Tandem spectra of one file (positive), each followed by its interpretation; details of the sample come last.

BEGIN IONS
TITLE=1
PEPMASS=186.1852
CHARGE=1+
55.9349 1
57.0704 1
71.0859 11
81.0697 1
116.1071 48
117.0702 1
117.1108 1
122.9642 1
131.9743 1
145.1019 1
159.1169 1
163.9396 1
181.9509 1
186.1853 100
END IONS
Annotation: C11H24NO+; most likely C11H23NO as [M+H]+. No structure assigned. Confidence 0.95. It comes off at 2.5 min.
Ranked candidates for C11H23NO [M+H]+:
3-methyl-N-(2-methylbutyl)pentanamide, CCC(C)CNC(=O)CC(C)CC, p=0.16
CCC(C)CNC(=O)C(C)C(C)C (in silico), p=0.15
N-[(2S)-2-methylbutyl]hexanamide, CCCCCC(=O)NCC(C)CC, p=0.04
none of these, p=0.65
Peaks:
m/z 71.0859 C5H11+
m/z 116.1071 C6H14NO+ loss of C5H10
m/z 186.1853 precursor

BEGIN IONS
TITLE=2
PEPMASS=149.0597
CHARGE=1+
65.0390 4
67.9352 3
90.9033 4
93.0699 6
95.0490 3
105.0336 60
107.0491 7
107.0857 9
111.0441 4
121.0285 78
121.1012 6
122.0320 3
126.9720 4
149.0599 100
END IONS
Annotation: The ion is C9H9O2+. Confidence 0.99. It comes off at 2.5 min.
Peaks:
m/z 65.0390 C5H5+ loss of C4H4O2
m/z 93.0699 C7H9+ loss of C2O2
m/z 95.0490 C6H7O+ loss of C3H2O
m/z 105.0336 C7H5O+ loss of C2H4O
m/z 107.0491 C7H7O+ loss of C2H2O
m/z 111.0441 C6H7O2+ loss of C3H2
m/z 121.0285 C7H5O2+ loss of C2H4
m/z 149.0599 precursor

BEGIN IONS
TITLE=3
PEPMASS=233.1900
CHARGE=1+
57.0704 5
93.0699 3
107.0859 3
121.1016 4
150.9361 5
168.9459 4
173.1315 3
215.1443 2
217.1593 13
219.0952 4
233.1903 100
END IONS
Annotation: The ion is C16H25O+. Confidence 0.92. It comes off at 2.5 min.
Peaks:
m/z 57.0704 C4H9+
m/z 93.0699 C7H9+
m/z 107.0859 C8H11+
m/z 121.1016 C9H13+
m/z 217.1593 C15H21O+ loss of CH4
m/z 233.1903 precursor

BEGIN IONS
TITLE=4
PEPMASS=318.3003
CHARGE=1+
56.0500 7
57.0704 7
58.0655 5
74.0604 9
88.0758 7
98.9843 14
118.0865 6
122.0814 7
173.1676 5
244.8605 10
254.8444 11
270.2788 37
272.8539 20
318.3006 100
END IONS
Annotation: The ion is C18H40NO3+. Confidence 0.92. It comes off at 2.5 min.
Ranked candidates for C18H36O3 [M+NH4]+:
2-hydroxyoctadecanoate, CCCCCCCCCCCCCCCCC(O)C(=O)O, p=0.08
10(S)-Hydroxyoctadecanoic acid, CCCCCCCCC(O)CCCCCCCCC(=O)O, p=0.04
none of these, p=0.88
Peaks:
m/z 56.0500 C3H6N+
m/z 57.0704 C4H9+
m/z 58.0655 C3H8N+
m/z 74.0604 C3H8NO+
m/z 88.0758 C4H10NO+
m/z 118.0865 C5H12NO2+
m/z 122.0814 C4H12NO3+
m/z 270.2788 C17H36NO+ loss of CH4O2
m/z 318.3006 precursor

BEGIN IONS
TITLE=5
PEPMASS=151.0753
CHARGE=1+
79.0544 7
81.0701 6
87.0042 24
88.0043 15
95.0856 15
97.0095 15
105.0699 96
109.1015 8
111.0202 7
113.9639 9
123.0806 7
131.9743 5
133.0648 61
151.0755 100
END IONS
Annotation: C9H11O2+; most likely C9H10O2 as [M+H]+. No structure assigned. Confidence 0.95. It comes off at 2.5 min.
Ranked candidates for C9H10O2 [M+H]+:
Hydrocinnamic acid, O=C(O)CCc1ccccc1, p=0.30
CC(=O)c1cc(C)ccc1O, p=0.05
none of these, p=0.65
Peaks:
m/z 79.0544 C6H7+ loss of C3H4O2
m/z 81.0701 C6H9+ loss of C3H2O2
m/z 95.0856 C7H11+ loss of C2O2
m/z 105.0699 C8H9+ loss of CH2O2
m/z 123.0806 C8H11O+ loss of CO
m/z 133.0648 C9H9O+ loss of H2O
m/z 151.0755 precursor

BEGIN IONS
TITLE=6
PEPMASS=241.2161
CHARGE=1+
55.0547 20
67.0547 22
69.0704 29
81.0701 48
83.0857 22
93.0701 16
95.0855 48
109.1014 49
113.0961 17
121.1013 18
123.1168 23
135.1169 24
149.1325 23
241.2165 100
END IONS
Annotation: The ion is C15H29O2+. Confidence 0.99. It comes off at 2.6 min.
Peaks:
m/z 55.0547 C4H7+
m/z 67.0547 C5H7+
m/z 69.0704 C5H9+
m/z 81.0701 C6H9+
m/z 83.0857 C6H11+
m/z 93.0701 C7H9+
m/z 95.0855 C7H11+
m/z 109.1014 C8H13+
m/z 113.0961 C7H13O+
m/z 121.1013 C9H13+
m/z 123.1168 C9H15+
m/z 241.2165 precursor

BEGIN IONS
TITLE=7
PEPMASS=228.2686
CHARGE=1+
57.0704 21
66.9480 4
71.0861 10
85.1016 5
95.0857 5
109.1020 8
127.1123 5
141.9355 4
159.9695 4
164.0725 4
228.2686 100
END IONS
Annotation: The ion is C15H34N+. Confidence 1.00. It comes off at 2.6 min.
Peaks:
m/z 57.0704 C4H9+
m/z 71.0861 C5H11+
m/z 85.1016 C6H13+
m/z 228.2686 precursor

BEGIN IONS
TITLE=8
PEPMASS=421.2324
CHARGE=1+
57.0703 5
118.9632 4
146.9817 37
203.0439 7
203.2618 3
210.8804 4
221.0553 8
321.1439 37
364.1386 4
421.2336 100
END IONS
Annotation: C18H39NaO7P+; most likely C18H39O7P as [M+Na]+. No structure assigned. Confidence 0.98. It comes off at 2.6 min.
Peaks:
m/z 57.0703 C4H9+
m/z 146.9817 C2H5NaO4P+
m/z 203.0439 C6H13NaO4P+
m/z 221.0553 C6H15NaO5P+
m/z 321.1439 C12H27NaO6P+
m/z 421.2336 precursor

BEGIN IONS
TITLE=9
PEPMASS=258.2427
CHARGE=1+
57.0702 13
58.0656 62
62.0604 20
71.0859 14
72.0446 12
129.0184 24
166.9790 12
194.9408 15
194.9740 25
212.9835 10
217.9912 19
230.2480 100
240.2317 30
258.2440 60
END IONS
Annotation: The ion is C15H32NO2+. This ion alone may not settle the call. Confidence 0.92. It comes off at 2.6 min.
Peaks:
m/z 57.0702 C4H9+
m/z 71.0859 C5H11+
m/z 230.2480 C14H32NO+ loss of CO
m/z 240.2317 C15H30NO+ loss of H2O
m/z 258.2440 precursor

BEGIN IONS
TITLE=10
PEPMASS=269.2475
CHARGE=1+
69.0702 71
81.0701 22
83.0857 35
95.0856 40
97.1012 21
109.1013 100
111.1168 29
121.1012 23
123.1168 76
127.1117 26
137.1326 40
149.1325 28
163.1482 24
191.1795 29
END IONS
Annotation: C17H33O2+; most likely C17H32O2 as [M+H]+. No structure assigned. Confidence 0.86. It comes off at 2.6 min.
Ranked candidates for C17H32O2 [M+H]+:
CC(O)CC1C(C)(O)CCC2C(C)(C)CCCC21C, p=0.16
none of these, p=0.84
Peaks:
m/z 69.0702 C5H9+
m/z 81.0701 C6H9+
m/z 83.0857 C6H11+
m/z 95.0856 C7H11+
m/z 97.1012 C7H13+
m/z 109.1013 C8H13+
m/z 111.1168 C8H15+
m/z 121.1012 C9H13+
m/z 123.1168 C9H15+
m/z 127.1117 C8H15O+
m/z 137.1326 C10H17+
m/z 191.1795 C14H23+ loss of C3H10O2

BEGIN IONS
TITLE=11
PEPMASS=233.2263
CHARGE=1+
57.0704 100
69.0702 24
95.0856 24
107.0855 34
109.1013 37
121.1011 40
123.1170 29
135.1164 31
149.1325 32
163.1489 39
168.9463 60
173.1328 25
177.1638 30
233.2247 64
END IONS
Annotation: The ion is C17H29+. Confidence 0.97. It comes off at 2.6 min.
Peaks:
m/z 57.0704 C4H9+
m/z 69.0702 C5H9+
m/z 95.0856 C7H11+
m/z 107.0855 C8H11+
m/z 109.1013 C8H13+
m/z 121.1011 C9H13+
m/z 123.1170 C9H15+
m/z 135.1164 C10H15+ loss of C7H14
m/z 149.1325 C11H17+ loss of C6H12
m/z 163.1489 C12H19+ loss of C5H10
m/z 177.1638 C13H21+ loss of C4H8
m/z 233.2247 precursor

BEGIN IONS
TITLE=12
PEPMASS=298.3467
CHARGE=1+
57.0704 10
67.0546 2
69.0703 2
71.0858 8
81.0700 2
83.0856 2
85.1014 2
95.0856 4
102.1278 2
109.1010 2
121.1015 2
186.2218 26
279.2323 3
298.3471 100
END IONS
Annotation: The ion is C20H44N+. Class: Organonitrogen compounds. Confidence 1.00. It comes off at 2.6 min.
Peaks:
m/z 57.0704 C4H9+
m/z 69.0703 C5H9+
m/z 71.0858 C5H11+
m/z 83.0856 C6H11+
m/z 85.1014 C6H13+
m/z 102.1278 C6H16N+
m/z 186.2218 C12H28N+
m/z 298.3471 precursor

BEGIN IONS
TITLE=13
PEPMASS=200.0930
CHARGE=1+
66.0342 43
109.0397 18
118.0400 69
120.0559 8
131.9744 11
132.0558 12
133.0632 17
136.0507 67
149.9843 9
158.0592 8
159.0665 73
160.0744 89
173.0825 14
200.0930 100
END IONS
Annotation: The ion is C10H10N5+. Confidence 0.93. It comes off at 2.8 min.
Peaks:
m/z 66.0342 C4H4N+
m/z 118.0400 C6H4N3+ loss of C4H6N2
m/z 120.0559 C6H6N3+ loss of C4H4N2
m/z 132.0558 C7H6N3+ loss of C3H4N2
m/z 133.0632 C7H7N3+•
m/z 159.0665 C8H7N4+ loss of C2H3N
m/z 160.0744 C8H8N4+•
m/z 173.0825 C9H9N4+ loss of HCN
m/z 200.0930 precursor

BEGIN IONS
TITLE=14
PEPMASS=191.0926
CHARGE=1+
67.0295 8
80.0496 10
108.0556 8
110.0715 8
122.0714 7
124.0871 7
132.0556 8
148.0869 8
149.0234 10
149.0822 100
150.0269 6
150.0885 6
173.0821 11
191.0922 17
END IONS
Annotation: C9H11N4O+; most likely C9H10N4O as [M+H]+. No structure assigned. Confidence 0.76. It comes off at 2.8 min.
Peaks:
m/z 67.0295 C3H3N2+
m/z 80.0496 C5H6N+
m/z 108.0556 C5H6N3+ loss of C4H5NO
m/z 110.0715 C5H8N3+ loss of C4H3NO
m/z 122.0714 C6H8N3+ loss of C3H3NO
m/z 124.0871 C6H10N3+ loss of C3HNO
m/z 132.0556 C7H6N3+ loss of C2H5NO
m/z 148.0869 C8H10N3+ loss of HNCO
m/z 149.0822 C7H9N4+ loss of C2H2O
m/z 173.0821 C9H9N4+ loss of H2O
m/z 191.0922 precursor

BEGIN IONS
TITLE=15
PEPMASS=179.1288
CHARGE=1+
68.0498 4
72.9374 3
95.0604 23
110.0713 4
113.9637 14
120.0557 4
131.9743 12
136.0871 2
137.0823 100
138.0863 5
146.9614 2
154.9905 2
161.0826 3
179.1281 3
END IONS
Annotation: The ion is C9H15N4+. Confidence 1.00. It comes off at 2.9 min.
Peaks:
m/z 95.0604 C5H7N2+ loss of C4H8N2
m/z 137.0823 C6H9N4+ loss of C3H6
m/z 179.1281 precursor

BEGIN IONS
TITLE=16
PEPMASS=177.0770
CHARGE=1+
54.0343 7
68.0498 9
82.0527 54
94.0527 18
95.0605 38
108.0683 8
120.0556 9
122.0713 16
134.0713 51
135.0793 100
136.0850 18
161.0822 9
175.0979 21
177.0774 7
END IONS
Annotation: Ion formula probably C8H9N4O+. Confidence 0.85. It comes off at 3.6 min.
Peaks:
m/z 54.0343 C3H4N+
m/z 68.0498 C4H6N+
m/z 94.0527 C5H6N2+•
m/z 95.0605 C5H7N2+ loss of C3H2N2O
m/z 120.0556 C6H6N3+ loss of C2H3NO
m/z 122.0713 C6H8N3+ loss of C2HNO
m/z 134.0713 C7H8N3+ loss of HNCO
m/z 135.0793 C7H9N3+•
m/z 177.0774 precursor

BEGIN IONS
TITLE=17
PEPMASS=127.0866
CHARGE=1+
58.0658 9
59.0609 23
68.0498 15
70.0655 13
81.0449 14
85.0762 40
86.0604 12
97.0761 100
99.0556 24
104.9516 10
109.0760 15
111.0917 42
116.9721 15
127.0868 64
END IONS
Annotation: The ion is C6H11N2O+. Confidence 1.00. It comes off at 3.9 min.
Peaks:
m/z 58.0658 C3H8N+ loss of C3H3NO
m/z 59.0609 C2H7N2+ loss of C4H4O
m/z 68.0498 C4H6N+ loss of C2H5NO
m/z 70.0655 C4H8N+ loss of C2H3NO
m/z 81.0449 C4H5N2+ loss of C2H6O
m/z 85.0762 C4H9N2+ loss of C2H2O
m/z 86.0604 C4H8NO+ loss of C2H3N
m/z 97.0761 C5H9N2+ loss of CH2O
m/z 99.0556 C4H7N2O+ loss of C2H4
m/z 109.0760 C6H9N2+ loss of H2O
m/z 127.0868 precursor

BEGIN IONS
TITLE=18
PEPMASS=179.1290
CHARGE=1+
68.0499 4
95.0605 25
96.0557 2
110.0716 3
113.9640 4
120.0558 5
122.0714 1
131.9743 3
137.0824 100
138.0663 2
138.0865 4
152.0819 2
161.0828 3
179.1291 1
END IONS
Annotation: The ion is C9H15N4+. Confidence 1.00. It comes off at 3.9 min.
Peaks:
m/z 95.0605 C5H7N2+ loss of C4H8N2
m/z 120.0558 C6H6N3+ loss of C3H9N
m/z 137.0824 C6H9N4+ loss of C3H6
m/z 179.1291 precursor

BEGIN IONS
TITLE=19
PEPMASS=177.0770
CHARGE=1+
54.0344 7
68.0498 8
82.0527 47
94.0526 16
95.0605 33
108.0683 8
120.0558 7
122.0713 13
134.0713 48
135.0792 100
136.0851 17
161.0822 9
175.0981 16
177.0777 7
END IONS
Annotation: Ion formula probably C8H9N4O+. Confidence 0.85. It comes off at 4.1 min.
Peaks:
m/z 54.0344 C3H4N+
m/z 68.0498 C4H6N+
m/z 94.0526 C5H6N2+•
m/z 95.0605 C5H7N2+ loss of C3H2N2O
m/z 120.0558 C6H6N3+ loss of C2H3NO
m/z 122.0713 C6H8N3+ loss of C2HNO
m/z 134.0713 C7H8N3+ loss of HNCO
m/z 135.0792 C7H9N3+•
m/z 177.0777 precursor

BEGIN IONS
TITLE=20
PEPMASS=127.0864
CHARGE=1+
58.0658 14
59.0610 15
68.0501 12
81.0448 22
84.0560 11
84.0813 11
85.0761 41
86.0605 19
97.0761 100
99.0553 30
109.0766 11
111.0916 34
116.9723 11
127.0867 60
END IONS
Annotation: The ion is C6H11N2O+. Confidence 1.00. It comes off at 4.4 min.
Peaks:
m/z 58.0658 C3H8N+ loss of C3H3NO
m/z 59.0610 C2H7N2+ loss of C4H4O
m/z 68.0501 C4H6N+ loss of C2H5NO
m/z 81.0448 C4H5N2+ loss of C2H6O
m/z 84.0813 C5H10N+ loss of HNCO
m/z 85.0761 C4H9N2+ loss of C2H2O
m/z 86.0605 C4H8NO+ loss of C2H3N
m/z 97.0761 C5H9N2+ loss of CH2O
m/z 99.0553 C4H7N2O+ loss of C2H4
m/z 109.0766 C6H9N2+ loss of H2O
m/z 127.0867 precursor

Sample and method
MS platform: Q Exactive
Study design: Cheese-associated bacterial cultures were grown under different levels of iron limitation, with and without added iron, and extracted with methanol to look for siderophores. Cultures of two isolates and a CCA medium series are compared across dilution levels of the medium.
Run type: blank
Dataset: Cheese culture extracts 20190516
